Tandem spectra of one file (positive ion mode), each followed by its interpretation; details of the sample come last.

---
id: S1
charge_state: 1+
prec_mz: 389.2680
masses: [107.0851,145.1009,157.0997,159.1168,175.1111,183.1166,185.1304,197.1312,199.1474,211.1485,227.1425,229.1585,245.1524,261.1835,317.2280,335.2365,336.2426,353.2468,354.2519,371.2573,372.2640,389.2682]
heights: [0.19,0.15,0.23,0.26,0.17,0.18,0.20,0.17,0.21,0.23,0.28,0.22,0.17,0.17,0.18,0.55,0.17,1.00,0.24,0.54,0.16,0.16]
label: ["C8H11+","C11H13+",null,"C12H15+","C12H15O+","C14H15+",null,"C15H17+","C15H19+","C16H19+","C16H19O+","C16H21O+","C16H21O2+","C17H25O2+",null,"C24H31O+ (3 H2O lost)",null,"C24H33O2+ (2 H2O lost)",null,"C24H35O3+ (H2O lost)","C24H36O3+•","precursor"]
-> Ion formula C24H37O4+; adduct and structure open. Likely class: Steroids and steroid derivatives. Elutes at 5.0 min.

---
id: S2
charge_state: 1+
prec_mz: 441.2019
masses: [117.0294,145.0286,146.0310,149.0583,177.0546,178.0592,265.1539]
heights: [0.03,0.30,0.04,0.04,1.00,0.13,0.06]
label: ["C3H5N2O3+","C9H5O2+",null,null,"C10H9O3+",null,"C14H21N2O3+"]
-> Formula C24H28N2O6, ion [M+H]+. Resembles Diferuloyl putrescine (COc1cc(C=CC(=O)NCCCCNC(=O)C=Cc2ccc(O)c(OC)c2)ccc1O) but not peak for peak; possibly an isomer. Belongs to Phenols. Elutes at 4.5 min.

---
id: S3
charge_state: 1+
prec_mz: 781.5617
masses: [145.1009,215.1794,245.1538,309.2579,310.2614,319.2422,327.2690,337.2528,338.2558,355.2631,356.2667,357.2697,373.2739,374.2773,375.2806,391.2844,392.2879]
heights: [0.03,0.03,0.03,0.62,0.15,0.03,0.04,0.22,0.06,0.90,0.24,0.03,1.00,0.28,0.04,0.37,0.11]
label: [null,null,null,"C23H33+",null,null,null,"C24H33O+",null,"C24H35O2+",null,null,"C24H37O3+",null,null,"C24H39O4+",null]
-> Ion formula C48H77O8+; adduct and structure open. Likely class: Steroids and steroid derivatives. Elutes at 6.1 min.

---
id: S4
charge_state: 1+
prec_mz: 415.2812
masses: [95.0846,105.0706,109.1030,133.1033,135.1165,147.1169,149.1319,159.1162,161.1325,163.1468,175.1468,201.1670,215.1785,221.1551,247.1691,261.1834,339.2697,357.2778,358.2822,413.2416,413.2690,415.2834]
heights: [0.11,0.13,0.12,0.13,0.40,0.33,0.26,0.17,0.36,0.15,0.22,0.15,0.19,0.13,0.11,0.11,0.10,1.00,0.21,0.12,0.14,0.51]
label: ["C7H11+","C8H9+",null,null,"C10H15+","C11H15+","C11H17+","C12H15+","C12H17+","C12H19+","C13H19+",null,"C16H23+",null,"C16H23O2+","C17H25O2+",null,"C24H37O2+ (H3NaO2 lost)",null,null,null,"precursor"]
-> [M+Na]+ of C24H40O4. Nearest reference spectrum Deoxycholic acid, CC(CCC(=O)O)C1CCC2C3CCC4CC(O)CCC4(C)C3CC(O)C12C; the fit is partial, so an isomer is as likely. Could also be ChenoDeoxyCholic acid (CC(CCC(=O)O)C1CCC2C3C(O)CC4CC(O)CCC4(C)C3CCC12C). Belongs to Steroids and steroid derivatives. Elutes at 6.0 min.

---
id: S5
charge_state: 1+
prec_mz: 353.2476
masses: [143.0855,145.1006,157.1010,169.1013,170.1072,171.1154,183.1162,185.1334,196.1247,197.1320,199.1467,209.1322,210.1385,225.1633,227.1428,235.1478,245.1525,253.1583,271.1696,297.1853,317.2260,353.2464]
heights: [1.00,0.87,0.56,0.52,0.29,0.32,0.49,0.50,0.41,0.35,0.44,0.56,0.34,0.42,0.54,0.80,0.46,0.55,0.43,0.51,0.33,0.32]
label: ["C11H11+","C11H13+","C12H13+","C13H13+",null,null,"C14H15+",null,"C15H16+•","C15H17+","C15H19+","C16H17+",null,"C17H21+","C16H19O+","C18H19+","C16H21O2+","C18H21O+","C18H23O2+ (C6H10 lost)","C20H25O2+ (C4H8 lost)","C24H29+ (2 H2O lost)","precursor"]
-> Ion formula C24H33O2+; adduct and structure open. Likely class: Steroids and steroid derivatives. Elutes at 5.3 min.

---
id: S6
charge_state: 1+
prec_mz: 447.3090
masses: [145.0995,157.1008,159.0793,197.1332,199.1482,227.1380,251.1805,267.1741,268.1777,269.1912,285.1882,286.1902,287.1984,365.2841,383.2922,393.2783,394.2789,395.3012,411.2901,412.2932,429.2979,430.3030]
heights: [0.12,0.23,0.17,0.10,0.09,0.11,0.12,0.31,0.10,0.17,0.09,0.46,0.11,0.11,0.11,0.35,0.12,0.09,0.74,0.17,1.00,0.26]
label: [null,"C12H13+","C11H11O+",null,"C15H19+",null,null,null,null,null,null,null,null,"C26H37O+ (CH6O4 lost)","C26H39O2+ (CH2O2 + H2O lost)","C27H37O2+ (3 H2O lost)",null,null,"C27H39O3+ (2 H2O lost)",null,"C27H41O4+ (H2O lost)",null]
-> Ion formula C27H43O5+; adduct and structure open. Likely class: Steroids and steroid derivatives. Elutes at 5.9 min.

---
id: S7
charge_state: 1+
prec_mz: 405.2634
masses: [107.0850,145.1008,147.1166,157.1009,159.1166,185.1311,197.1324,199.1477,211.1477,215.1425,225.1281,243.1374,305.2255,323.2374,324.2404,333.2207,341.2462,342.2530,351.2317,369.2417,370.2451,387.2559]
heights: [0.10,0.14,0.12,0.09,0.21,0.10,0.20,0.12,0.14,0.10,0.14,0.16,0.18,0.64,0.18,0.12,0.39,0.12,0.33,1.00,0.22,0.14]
label: ["C8H11+","C11H13+","C11H15+","C12H13+","C12H15+","C14H17+","C15H17+","C15H19+","C16H19+","C15H19O+",null,"C16H19O2+","C23H29+","C23H31O+ (CH6O4 lost)",null,"C24H29O+ (H8O4 lost)",null,null,"C24H31O2+ (3 H2O lost)","C24H33O3+ (2 H2O lost)",null,null]
-> Formula C24H36O5, ion [M+H]+. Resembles 3a-7,12-diketo-cholanic-acid (CC(CCC(=O)O)C1CCC2C3C(=O)CC4CC(O)CCC4(C)C3CC(=O)C12C) but not peak for peak; possibly an isomer. Class: Steroids and steroid derivatives. Elutes at 5.0 min.

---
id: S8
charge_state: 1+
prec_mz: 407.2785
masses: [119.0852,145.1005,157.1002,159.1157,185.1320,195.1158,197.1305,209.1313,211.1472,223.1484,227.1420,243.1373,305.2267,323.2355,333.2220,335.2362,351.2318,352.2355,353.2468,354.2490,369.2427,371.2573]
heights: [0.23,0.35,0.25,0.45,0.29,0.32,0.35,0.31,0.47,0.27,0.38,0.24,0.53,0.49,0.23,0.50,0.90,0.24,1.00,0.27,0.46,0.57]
label: ["C9H11+","C11H13+","C12H13+","C12H15+","C14H17+","C15H15+",null,"C16H17+","C16H19+","C17H19+",null,null,"C23H29+","C23H31O+ (CH8O4 lost)",null,"C24H31O+ (H8O4 lost)",null,null,"C24H33O2+ (3 H2O lost)",null,null,"C24H35O3+ (2 H2O lost)"]
-> Ion formula C24H39O5+; adduct and structure open. Likely class: Steroids and steroid derivatives. Elutes at 5.1 min.

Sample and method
Sample origin: Acinonyx jubatus
Mass spectrometer: maXis
Treatment: diet change to new meat diet
Time: Pre-transition
Material: feces
Method: C18 positive ESI maXis
Health: healthy
Dataset: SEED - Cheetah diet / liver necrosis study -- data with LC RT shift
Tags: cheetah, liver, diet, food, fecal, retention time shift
